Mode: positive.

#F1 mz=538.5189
264.2686: 100.0 <C18H34N+>
282.2773: 42.4 <C18H36NO+>
265.2719: 25.0
82.0656: 9.5 <C5H8N+>
299.3002: 9.3
520.5113: 8.8 <C34H66NO2+ loss of H2O>
281.2950: 8.0
252.2694: 7.1 <C17H34N+>
311.2920: 6.5 <C20H39O2+>
397.7880: 6.2
Interpretation: Cer 18:1;O2/16:0, C34H67NO3, [M+H]+; ceramide by its class-specific fragments. RT = 12.0 min

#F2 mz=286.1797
175.0621: 100.0
186.0540: 83.7 <C11H8NO2+ loss of C7H16>
146.0580: 31.1
286.1801: 28.0 <precursor>
188.0704: 27.5 <C11H10NO2+ loss of C7H14>
187.0581: 25.3
189.0745: 24.4
200.0714: 23.2 <C12H10NO2+ loss of C6H14>
202.0849: 15.7 <C12H12NO2+ loss of C6H12>
176.0678: 15.0
Interpretation: Ion C18H24NO2+, likely [M+H]+ of C18H23NO2; structure open. Likely class: Quinolines and derivatives. RT = 12.3 min.
Possible structures for C18H23NO2 [M+H]+ (probability): 1-hydroxy-2-(non-1-en-1-yl)quinolin-4-one, CCCCCCCC=Cc1cc(=O)c2ccccc2n1O (0.30); CCCCCCCC=Cc1[nH]c2ccccc2c(=O)c1O (in silico) (0.12); not listed (0.58)

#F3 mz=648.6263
264.2679: 100.0 <C18H34N+>
282.2798: 34.6 <C18H36NO+>
330.8463: 14.9
632.6303: 13.8
283.2791: 12.6
252.2683: 12.2 <C17H34N+>
264.3020: 12.2
279.1850: 11.5
646.6222: 11.5
226.9573: 11.1
Interpretation: Lipid: Cer 18:1;O2/24:1 (C42H81NO3, [M+H]+). RT = 12.7 min

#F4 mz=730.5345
184.0726: 100.0 <C5H15NO4P+>
589.5265: 25.5
312.2659: 12.6
86.0929: 11.5
149.1284: 11.3
109.0981: 10.7
254.8265: 10.4
502.7372: 10.4
133.0848: 10.2
512.8246: 10.2
Interpretation: phosphatidylcholine; PC 32:2; C40H76NO8P; [M+H]+. RT = 13.3 min

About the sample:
Mass spectrometer: maXis
Run type: blank
Title: CF Strains ASM Media
